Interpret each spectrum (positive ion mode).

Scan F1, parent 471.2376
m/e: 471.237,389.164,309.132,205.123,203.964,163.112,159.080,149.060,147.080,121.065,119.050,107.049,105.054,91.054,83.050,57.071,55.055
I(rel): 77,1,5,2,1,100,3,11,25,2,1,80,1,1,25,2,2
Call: Ion formula C27H35O7+; adduct and structure open. Observed at 571 s.
Annotated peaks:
- 471.237 C27H35O7+ precursor
- 163.112 C11H15O+
- 149.060 C9H9O2+
- 147.080 C10H11O+
- 107.049 C7H7O+
- 83.050 C5H7O+

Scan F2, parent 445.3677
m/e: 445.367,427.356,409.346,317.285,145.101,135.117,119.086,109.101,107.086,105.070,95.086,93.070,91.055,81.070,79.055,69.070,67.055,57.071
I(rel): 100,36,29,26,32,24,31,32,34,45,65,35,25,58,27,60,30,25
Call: Ion formula C29H49O3+; adduct and structure open. Observed at 546 s.
Annotated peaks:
- 445.367 C29H49O3+ precursor
- 427.356 C29H47O2+ loss of H2O
- 409.346 C29H45O+ loss of 2 H2O
- 317.285 C22H37O+
- 145.101 C11H13+
- 135.117 C10H15+
- 119.086 C9H11+
- 109.101 C8H13+
- 107.086 C8H11+
- 105.070 C8H9+
- 95.086 C7H11+
- 93.070 C7H9+
- 91.055 C7H7+
- 81.070 C6H9+
- 79.055 C6H7+
- 69.070 C5H9+
- 67.055 C5H7+
- 57.071 C4H9+

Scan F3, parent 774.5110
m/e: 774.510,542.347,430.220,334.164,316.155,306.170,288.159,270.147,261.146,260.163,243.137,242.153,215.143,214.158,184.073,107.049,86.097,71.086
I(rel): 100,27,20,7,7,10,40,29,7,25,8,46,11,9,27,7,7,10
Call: phosphatidylcholine; PC 36:8; C44H72NO8P; [M+H]+. Observed at 572 s.
Annotated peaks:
- 774.510 C44H73NO8P+ precursor
- 334.164 C11H29NO8P+
- 316.155 C18H22NO4+
- 306.170 C17H24NO4+
- 270.147 C10H25NO5P+
- 242.153 C16H20NO+
- 215.143 C15H19O+
- 184.073 C5H15NO4P+
- 107.049 C7H7O+
- 86.097 C5H12N+
- 71.086 C5H11+

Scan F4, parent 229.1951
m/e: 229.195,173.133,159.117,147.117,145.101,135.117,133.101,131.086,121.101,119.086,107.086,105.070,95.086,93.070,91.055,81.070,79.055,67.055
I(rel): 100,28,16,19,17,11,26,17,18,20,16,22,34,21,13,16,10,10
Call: Ion formula C17H25+; adduct and structure open. Observed at 346 s.
Annotated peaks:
- 229.195 C17H25+ precursor
- 173.133 C13H17+ loss of C4H8
- 159.117 C12H15+ loss of C5H10
- 147.117 C11H15+ loss of C6H10
- 145.101 C11H13+ loss of C6H12
- 135.117 C10H15+ loss of C7H10
- 133.101 C10H13+ loss of C7H12
- 131.086 C10H11+ loss of C7H14
- 121.101 C9H13+
- 119.086 C9H11+
- 107.086 C8H11+
- 105.070 C8H9+
- 95.086 C7H11+
- 93.070 C7H9+
- 91.055 C7H7+
- 81.070 C6H9+
- 79.055 C6H7+
- 67.055 C5H7+

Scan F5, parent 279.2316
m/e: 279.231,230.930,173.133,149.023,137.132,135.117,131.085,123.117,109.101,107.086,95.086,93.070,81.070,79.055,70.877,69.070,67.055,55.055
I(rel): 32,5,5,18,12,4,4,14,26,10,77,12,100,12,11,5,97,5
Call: Ion formula C18H31O2+; adduct and structure open. Likely class: Fatty Acyls. Observed at 385 s.
Annotated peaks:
- 279.231 C18H31O2+ precursor
- 137.132 C10H17+
- 135.117 C10H15+
- 131.085 C10H11+
- 123.117 C9H15+
- 109.101 C8H13+
- 107.086 C8H11+
- 95.086 C7H11+
- 93.070 C7H9+
- 81.070 C6H9+
- 79.055 C6H7+
- 69.070 C5H9+
- 67.055 C5H7+
- 55.055 C4H7+

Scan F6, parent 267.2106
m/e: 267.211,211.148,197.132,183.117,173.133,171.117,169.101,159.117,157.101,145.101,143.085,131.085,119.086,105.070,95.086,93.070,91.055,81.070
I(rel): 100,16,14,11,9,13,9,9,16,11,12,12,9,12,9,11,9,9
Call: Ion formula C20H27+; adduct and structure open. Observed at 344 s.
Annotated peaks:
- 267.211 C20H27+ precursor
- 211.148 C16H19+ loss of C4H8
- 197.132 C15H17+ loss of C5H10
- 183.117 C14H15+ loss of C6H12
- 173.133 C13H17+ loss of C7H10
- 171.117 C13H15+ loss of C7H12
- 169.101 C13H13+ loss of C7H14
- 159.117 C12H15+
- 157.101 C12H13+
- 145.101 C11H13+
- 143.085 C11H11+
- 131.085 C10H11+
- 119.086 C9H11+
- 105.070 C8H9+
- 95.086 C7H11+
- 93.070 C7H9+
- 91.055 C7H7+
- 81.070 C6H9+

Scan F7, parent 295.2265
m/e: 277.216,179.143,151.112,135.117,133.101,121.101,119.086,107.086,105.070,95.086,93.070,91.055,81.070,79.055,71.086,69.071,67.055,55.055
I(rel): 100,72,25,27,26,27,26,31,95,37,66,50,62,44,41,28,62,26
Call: Ion C18H31O3+, likely [M+H]+ of C18H30O3; structure open. Observed at 396 s.
Annotated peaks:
- 277.216 C18H29O2+ loss of H2O
- 179.143 C12H19O+
- 151.112 C10H15O+
- 135.117 C10H15+
- 133.101 C10H13+
- 121.101 C9H13+
- 119.086 C9H11+
- 107.086 C8H11+
- 105.070 C8H9+
- 95.086 C7H11+
- 93.070 C7H9+
- 91.055 C7H7+
- 81.070 C6H9+
- 79.055 C6H7+
- 71.086 C5H11+
- 69.071 C5H9+
- 67.055 C5H7+
- 55.055 C4H7+

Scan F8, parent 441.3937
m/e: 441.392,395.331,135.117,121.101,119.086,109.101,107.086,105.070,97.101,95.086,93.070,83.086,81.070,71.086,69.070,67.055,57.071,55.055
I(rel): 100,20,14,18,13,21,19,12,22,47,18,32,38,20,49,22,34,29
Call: Ion C27H53O4+, likely [M+H]+ of C27H52O4; structure open. Likely class: Fatty Acyls. Observed at 505 s.
Annotated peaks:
- 441.392 C27H53O4+ precursor
- 135.117 C10H15+
- 121.101 C9H13+
- 119.086 C9H11+
- 109.101 C8H13+
- 107.086 C8H11+
- 105.070 C8H9+
- 97.101 C7H13+
- 95.086 C7H11+
- 93.070 C7H9+
- 83.086 C6H11+
- 81.070 C6H9+
- 71.086 C5H11+
- 69.070 C5H9+
- 67.055 C5H7+
- 57.071 C4H9+
- 55.055 C4H7+

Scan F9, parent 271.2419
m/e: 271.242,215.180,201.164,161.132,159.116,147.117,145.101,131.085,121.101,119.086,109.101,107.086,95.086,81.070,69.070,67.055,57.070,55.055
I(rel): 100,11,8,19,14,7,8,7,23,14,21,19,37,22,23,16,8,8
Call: Ion formula C20H31+; adduct and structure open. Observed at 389 s.
Annotated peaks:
- 271.242 C20H31+ precursor
- 215.180 C16H23+ loss of C4H8
- 201.164 C15H21+ loss of C5H10
- 161.132 C12H17+
- 147.117 C11H15+
- 145.101 C11H13+
- 131.085 C10H11+
- 121.101 C9H13+
- 119.086 C9H11+
- 109.101 C8H13+
- 107.086 C8H11+
- 95.086 C7H11+
- 81.070 C6H9+
- 69.070 C5H9+
- 67.055 C5H7+
- 57.070 C4H9+
- 55.055 C4H7+

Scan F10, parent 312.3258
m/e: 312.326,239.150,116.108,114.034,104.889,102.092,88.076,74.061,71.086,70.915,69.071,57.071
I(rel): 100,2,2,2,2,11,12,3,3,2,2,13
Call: Ion C20H42NO+, likely [M+H]+ of C20H41NO; structure open. Likely class: Fatty Acyls. Observed at 549 s.
Chance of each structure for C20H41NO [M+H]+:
- Icosanamide, CCCCCCCCCCCCCCCCCCCC(N)=O 0.33
- other 0.67
Annotated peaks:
- 312.326 C20H42NO+ precursor
- 116.108 C6H14NO+
- 102.092 C5H12NO+
- 88.076 C4H10NO+
- 74.061 C3H8NO+
- 71.086 C5H11+
- 69.071 C5H9+
- 57.071 C4H9+

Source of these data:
MS platform: Q Exactive Plus
This injection: extract: methanol/dichloromethane/ethyl acetate/acetonitrile 1:1:1:1; setting: city: Collegeville; state: PA; method: C18 reverse phase, positive mode, Q Exactive Plus; material: backyard soil
Title: Universtiy of Oklahoma USA soils 2019
